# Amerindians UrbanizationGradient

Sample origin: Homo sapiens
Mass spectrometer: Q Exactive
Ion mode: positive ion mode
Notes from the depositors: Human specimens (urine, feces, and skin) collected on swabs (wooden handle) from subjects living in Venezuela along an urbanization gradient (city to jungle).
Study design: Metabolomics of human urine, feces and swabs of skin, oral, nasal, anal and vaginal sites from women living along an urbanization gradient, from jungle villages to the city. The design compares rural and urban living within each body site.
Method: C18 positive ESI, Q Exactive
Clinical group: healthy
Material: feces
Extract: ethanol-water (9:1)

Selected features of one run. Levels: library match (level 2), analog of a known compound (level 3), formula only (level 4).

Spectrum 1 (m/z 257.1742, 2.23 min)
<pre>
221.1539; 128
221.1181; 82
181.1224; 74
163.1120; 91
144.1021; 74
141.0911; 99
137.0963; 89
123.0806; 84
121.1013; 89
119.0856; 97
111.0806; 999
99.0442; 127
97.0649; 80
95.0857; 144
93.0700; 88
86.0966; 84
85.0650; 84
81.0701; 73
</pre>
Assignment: The ion is C14H25O4+.
Peaks:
81.0701 C6H9+
85.0650 C5H9O+
93.0700 C7H9+
95.0857 C7H11+
97.0649 C6H9O+
99.0442 C5H7O2+
111.0806 C7H11O+
119.0856 C9H11+
123.0806 C8H11O+
137.0963 C9H13O+
141.0911 C8H13O2+
163.1120 C11H15O+ (C3H10O3 lost)
181.1224 C11H17O2+ (C3H8O2 lost)
221.1539 C14H21O2+ (2 H2O lost)

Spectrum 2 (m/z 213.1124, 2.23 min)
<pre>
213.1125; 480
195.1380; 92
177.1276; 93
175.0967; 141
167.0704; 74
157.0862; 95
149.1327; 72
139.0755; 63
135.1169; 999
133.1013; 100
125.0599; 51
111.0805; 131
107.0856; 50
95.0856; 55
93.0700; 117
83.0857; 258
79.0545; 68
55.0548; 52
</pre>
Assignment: The ion is C11H17O4+.
Peaks:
55.0548 C4H7+
79.0545 C6H7+
83.0857 C6H11+
93.0700 C7H9+
95.0856 C7H11+
107.0856 C8H11+
111.0805 C7H11O+
125.0599 C7H9O2+ (C4H8O2 lost)
133.1013 C10H13+ (CH4O4 lost)
135.1169 C10H15+ (CH2O4 lost)
139.0755 C8H11O2+ (C3H6O2 lost)
157.0862 C8H13O3+ (C3H4O lost)
167.0704 C9H11O3+ (C2H6O lost)
175.0967 C8H15O4+ (C3H2 lost)
213.1125 precursor

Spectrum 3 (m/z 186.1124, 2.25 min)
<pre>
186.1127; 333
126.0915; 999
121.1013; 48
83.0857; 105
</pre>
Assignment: The ion is C9H16NO3+.
Peaks:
83.0857 C6H11+
126.0915 C7H12NO+ (C2H4O2 lost)
186.1127 precursor

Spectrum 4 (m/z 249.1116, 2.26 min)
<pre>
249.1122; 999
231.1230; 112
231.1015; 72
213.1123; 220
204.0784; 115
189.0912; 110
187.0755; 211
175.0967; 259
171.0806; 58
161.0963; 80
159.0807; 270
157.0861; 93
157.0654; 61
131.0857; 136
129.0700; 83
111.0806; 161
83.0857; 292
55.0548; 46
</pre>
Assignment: The ion is C14H17O4+.
Peaks:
55.0548 C4H7+
83.0857 C6H11+
111.0806 C7H11O+
129.0700 C10H9+
131.0857 C10H11+
157.0654 C11H9O+ (C3H8O3 lost)
157.0861 C8H13O3+ (C6H4O lost)
159.0807 C11H11O+ (C3H6O3 lost)
161.0963 C11H13O+ (C3H4O3 lost)
171.0806 C12H11O+ (C2H6O3 lost)
187.0755 C12H11O2+ (C2H6O2 lost)
189.0912 C12H13O2+ (C2H4O2 lost)
204.0784 C12H12O3+•
231.1015 C14H15O3+ (H2O lost)
249.1122 precursor

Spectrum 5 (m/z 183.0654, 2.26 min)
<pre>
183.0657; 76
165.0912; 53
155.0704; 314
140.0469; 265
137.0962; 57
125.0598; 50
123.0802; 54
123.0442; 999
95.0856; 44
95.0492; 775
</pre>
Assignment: Ion C9H11O4+, likely [M+H]+ of C9H10O4; structure open.
Peaks:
95.0492 C6H7O+ (C3H4O3 lost)
95.0856 C7H11+ (C2O4 lost)
123.0442 C7H7O2+ (C2H4O2 lost)
125.0598 C7H9O2+ (C2H2O2 lost)
140.0469 C7H8O3+•
155.0704 C8H11O3+ (CO lost)
183.0657 precursor
Ranked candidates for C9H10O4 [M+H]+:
0.29 Syringaldehyde, COc1cc(C=O)cc(OC)c1O
0.03 5-hydroxy-2,4-dimethoxybenzaldehyde, COc1cc(OC)c(C=O)cc1O
0.03 4-hydroxy-2,5-dimethoxybenzaldehyde, COc1cc(C=O)c(OC)cc1O
0.65 not listed

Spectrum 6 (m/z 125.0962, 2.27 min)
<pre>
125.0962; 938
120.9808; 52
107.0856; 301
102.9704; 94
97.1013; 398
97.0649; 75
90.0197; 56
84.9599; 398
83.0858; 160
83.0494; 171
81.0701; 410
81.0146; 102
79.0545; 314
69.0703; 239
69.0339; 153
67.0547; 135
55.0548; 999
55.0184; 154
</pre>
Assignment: The ion is C8H13O+. May be an in-source fragment.
Peaks:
55.0184 C3H3O+ (C5H10 lost)
55.0548 C4H7+ (C4H6O lost)
67.0547 C5H7+ (C3H6O lost)
69.0339 C4H5O+ (C4H8 lost)
69.0703 C5H9+ (C3H4O lost)
79.0545 C6H7+ (C2H6O lost)
81.0701 C6H9+ (C2H4O lost)
83.0494 C5H7O+ (C3H6 lost)
83.0858 C6H11+ (C2H2O lost)
97.0649 C6H9O+ (C2H4 lost)
97.1013 C7H13+ (CO lost)
107.0856 C8H11+ (H2O lost)
125.0962 precursor

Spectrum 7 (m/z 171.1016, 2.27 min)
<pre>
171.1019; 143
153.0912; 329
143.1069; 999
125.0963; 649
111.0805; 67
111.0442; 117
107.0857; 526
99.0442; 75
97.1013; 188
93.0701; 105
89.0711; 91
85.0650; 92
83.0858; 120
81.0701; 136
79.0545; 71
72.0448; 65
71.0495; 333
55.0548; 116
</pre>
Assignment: The ion is C9H15O3+.
Peaks:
55.0548 C4H7+
71.0495 C4H7O+
79.0545 C6H7+ (C3H8O3 lost)
81.0701 C6H9+ (C3H6O3 lost)
83.0858 C6H11+ (C3H4O3 lost)
85.0650 C5H9O+ (C4H6O2 lost)
93.0701 C7H9+ (C2H6O3 lost)
97.1013 C7H13+ (C2H2O3 lost)
99.0442 C5H7O2+ (C4H8O lost)
107.0857 C8H11+ (CH2O2 + H2O lost)
111.0442 C6H7O2+ (C3H8O lost)
111.0805 C7H11O+ (C2H4O2 lost)
125.0963 C8H13O+ (CH2O2 lost)
143.1069 C8H15O2+ (CO lost)
153.0912 C9H13O2+ (H2O lost)
171.1019 precursor

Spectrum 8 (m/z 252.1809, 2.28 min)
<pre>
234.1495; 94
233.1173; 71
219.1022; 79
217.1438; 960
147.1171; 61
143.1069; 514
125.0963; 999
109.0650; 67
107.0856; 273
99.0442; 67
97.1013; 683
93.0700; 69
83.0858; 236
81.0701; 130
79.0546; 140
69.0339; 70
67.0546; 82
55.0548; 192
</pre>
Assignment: Ion C11H26NO5+, likely [M+NH4]+ of C11H22O5; structure open.
Peaks:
55.0548 C4H7+
67.0546 C5H7+
69.0339 C4H5O+
79.0546 C6H7+
81.0701 C6H9+
83.0858 C6H11+
93.0700 C7H9+
97.1013 C7H13+
99.0442 C5H7O2+
107.0856 C8H11+
109.0650 C7H9O+
125.0963 C8H13O+
143.1069 C8H15O2+
217.1438 C11H21O4+ (H2O + NH3 lost)

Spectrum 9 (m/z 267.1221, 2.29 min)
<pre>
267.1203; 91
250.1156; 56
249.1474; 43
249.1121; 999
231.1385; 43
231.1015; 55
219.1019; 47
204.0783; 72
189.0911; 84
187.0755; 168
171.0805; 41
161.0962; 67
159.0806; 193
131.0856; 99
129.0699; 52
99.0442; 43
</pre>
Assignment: The ion is C14H19O5+.
Peaks:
99.0442 C5H7O2+
129.0699 C10H9+
131.0856 C10H11+
159.0806 C11H11O+
161.0962 C11H13O+
171.0805 C12H11O+ (C2H8O4 lost)
187.0755 C12H11O2+ (C2H8O3 lost)
189.0911 C12H13O2+ (C2H6O3 lost)
219.1019 C13H15O3+ (CH4O2 lost)
231.1015 C14H15O3+ (2 H2O lost)
249.1121 C14H17O4+ (H2O lost)
267.1203 precursor

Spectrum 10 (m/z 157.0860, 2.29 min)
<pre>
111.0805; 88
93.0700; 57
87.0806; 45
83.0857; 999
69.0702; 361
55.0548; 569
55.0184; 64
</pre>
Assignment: The ion is C8H13O3+.
Peaks:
55.0184 C3H3O+
55.0548 C4H7+
69.0702 C5H9+ (C3H4O3 lost)
83.0857 C6H11+ (C2H2O3 lost)
87.0806 C5H11O+ (C3H2O2 lost)
93.0700 C7H9+ (CH2O2 + H2O lost)
111.0805 C7H11O+ (CH2O2 lost)

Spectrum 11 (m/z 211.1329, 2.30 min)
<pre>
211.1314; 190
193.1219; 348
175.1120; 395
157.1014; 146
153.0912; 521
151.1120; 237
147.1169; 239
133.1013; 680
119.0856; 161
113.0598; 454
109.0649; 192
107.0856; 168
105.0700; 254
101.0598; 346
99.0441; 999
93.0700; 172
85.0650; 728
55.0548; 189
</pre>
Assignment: The ion is C12H19O3+.
Peaks:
55.0548 C4H7+
85.0650 C5H9O+
93.0700 C7H9+
99.0441 C5H7O2+
101.0598 C5H9O2+
105.0700 C8H9+
107.0856 C8H11+
109.0649 C7H9O+
113.0598 C6H9O2+ (C6H10O lost)
119.0856 C9H11+ (C3H8O3 lost)
133.1013 C10H13+ (C2H6O3 lost)
147.1169 C11H15+ (CH2O2 + H2O lost)
151.1120 C10H15O+ (C2H4O2 lost)
153.0912 C9H13O2+ (C3H6O lost)
157.1014 C12H13+ (3 H2O lost)
175.1120 C12H15O+ (2 H2O lost)
193.1219 C12H17O2+ (H2O lost)
211.1314 precursor

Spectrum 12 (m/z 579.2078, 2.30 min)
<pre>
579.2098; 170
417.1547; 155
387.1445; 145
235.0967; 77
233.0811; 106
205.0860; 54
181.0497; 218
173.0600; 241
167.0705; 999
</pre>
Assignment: The ion is C28H35O13+. Likely class: Lignan glycosides.
Peaks:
167.0705 C9H11O3+
173.0600 C11H9O2+
181.0497 C9H9O4+
205.0860 C12H13O3+
233.0811 C13H13O4+
235.0967 C13H15O4+
387.1445 C21H23O7+
417.1547 C22H25O8+
579.2098 precursor
Ranked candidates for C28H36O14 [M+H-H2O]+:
0.15 COc1cc(C2OCC3(OC4OC(CO)C(O)C(O)C4O)C(c4cc(OC)c(O)c(OC)c4)OCC23)cc(OC)c1O
0.85 not listed

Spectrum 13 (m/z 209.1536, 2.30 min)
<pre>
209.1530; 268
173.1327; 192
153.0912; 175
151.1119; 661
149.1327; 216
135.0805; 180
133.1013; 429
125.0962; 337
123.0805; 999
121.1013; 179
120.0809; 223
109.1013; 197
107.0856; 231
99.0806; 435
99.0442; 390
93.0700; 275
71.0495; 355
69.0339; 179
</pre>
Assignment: Level 4: C13H21O2+.
Peaks:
69.0339 C4H5O+
71.0495 C4H7O+
93.0700 C7H9+
99.0442 C5H7O2+
99.0806 C6H11O+
107.0856 C8H11+
109.1013 C8H13+
123.0805 C8H11O+ (C5H10O lost)
125.0962 C8H13O+ (C5H8O lost)
133.1013 C10H13+ (C3H8O2 lost)
135.0805 C9H11O+ (C4H10O lost)
149.1327 C11H17+ (C2H4O2 lost)
151.1119 C10H15O+ (C3H6O lost)
153.0912 C9H13O2+ (C4H8 lost)
173.1327 C13H17+ (2 H2O lost)
209.1530 precursor

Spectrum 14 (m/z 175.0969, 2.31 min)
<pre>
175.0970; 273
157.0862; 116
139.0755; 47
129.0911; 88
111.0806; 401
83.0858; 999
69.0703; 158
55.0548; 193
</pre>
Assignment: Putatively Suberic acid (C8H14O4, [M+H]+): O=C(O)CCCCCCC(=O)O Shorthand FA 8:1;O2. A positional isomer or stereoisomer could give the same spectrum. (Lipids and lipid-like molecules > Fatty Acyls).
Peaks:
55.0548 C4H7+
69.0703 C5H9+
83.0858 C6H11+ (C2H4O4 lost)
111.0806 C7H11O+ (CH2O2 + H2O lost)
129.0911 C7H13O2+ (CH2O2 lost)
139.0755 C8H11O2+ (2 H2O lost)
157.0862 C8H13O3+ (H2O lost)
175.0970 precursor

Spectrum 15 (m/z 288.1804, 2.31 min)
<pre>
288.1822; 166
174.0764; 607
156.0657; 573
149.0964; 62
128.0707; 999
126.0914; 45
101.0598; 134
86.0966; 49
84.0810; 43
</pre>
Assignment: Ion C14H26NO5+, likely [M+H]+ of C14H25NO5; structure open. Likely class: Carboxylic acids and derivatives.
Peaks:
84.0810 C5H10N+
86.0966 C5H12N+
101.0598 C5H9O2+
126.0914 C7H12NO+
128.0707 C6H10NO2+
149.0964 C10H13O+
156.0657 C7H10NO3+
174.0764 C7H12NO4+
288.1822 precursor

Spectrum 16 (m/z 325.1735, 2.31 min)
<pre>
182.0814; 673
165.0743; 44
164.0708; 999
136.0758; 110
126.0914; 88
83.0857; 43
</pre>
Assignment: Not annotated.

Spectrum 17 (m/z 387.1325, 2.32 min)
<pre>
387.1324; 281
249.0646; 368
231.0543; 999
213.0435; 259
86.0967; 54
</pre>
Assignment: No annotation.

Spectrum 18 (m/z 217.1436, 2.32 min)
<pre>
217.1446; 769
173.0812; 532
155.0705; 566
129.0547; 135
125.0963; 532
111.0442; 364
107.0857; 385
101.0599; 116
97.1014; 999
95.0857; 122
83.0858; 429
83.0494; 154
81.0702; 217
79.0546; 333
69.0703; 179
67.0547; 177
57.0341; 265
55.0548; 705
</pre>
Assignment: The ion is C11H21O4+.
Peaks:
55.0548 C4H7+
57.0341 C3H5O+
67.0547 C5H7+
69.0703 C5H9+
79.0546 C6H7+
81.0702 C6H9+
83.0494 C5H7O+
83.0858 C6H11+
95.0857 C7H11+
97.1014 C7H13+
101.0599 C5H9O2+
107.0857 C8H11+
111.0442 C6H7O2+
125.0963 C8H13O+ (C3H8O3 lost)
129.0547 C6H9O3+ (C5H12O lost)
155.0705 C8H11O3+ (C3H10O lost)
173.0812 C8H13O4+ (C3H8 lost)
217.1446 precursor

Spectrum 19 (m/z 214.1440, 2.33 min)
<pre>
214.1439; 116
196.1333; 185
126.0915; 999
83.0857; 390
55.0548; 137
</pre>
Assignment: The ion is C11H20NO3+.
Peaks:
55.0548 C4H7+
83.0857 C6H11+
126.0915 C7H12NO+ (C4H8O2 lost)
196.1333 C11H18NO2+ (H2O lost)
214.1439 precursor

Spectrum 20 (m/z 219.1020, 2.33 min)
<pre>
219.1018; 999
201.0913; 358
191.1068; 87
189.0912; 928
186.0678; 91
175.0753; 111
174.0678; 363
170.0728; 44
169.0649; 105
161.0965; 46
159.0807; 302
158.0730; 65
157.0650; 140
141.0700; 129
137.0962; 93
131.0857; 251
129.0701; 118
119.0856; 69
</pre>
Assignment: The ion is C13H15O3+.
Peaks:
119.0856 C9H11+
129.0701 C10H9+ (C3H6O3 lost)
131.0857 C10H11+ (C3H4O3 lost)
137.0962 C9H13O+ (C4H2O2 lost)
141.0700 C11H9+ (C2H6O3 lost)
157.0650 C11H9O+ (C2H6O2 lost)
159.0807 C11H11O+ (C2H4O2 lost)
161.0965 C11H13O+ (C2H2O2 lost)
169.0649 C12H9O+ (CH6O2 lost)
174.0678 C11H10O2+•
175.0753 C11H11O2+ (C2H4O lost)
189.0912 C12H13O2+ (CH2O lost)
191.1068 C12H15O2+ (CO lost)
201.0913 C13H13O2+ (H2O lost)
219.1018 precursor
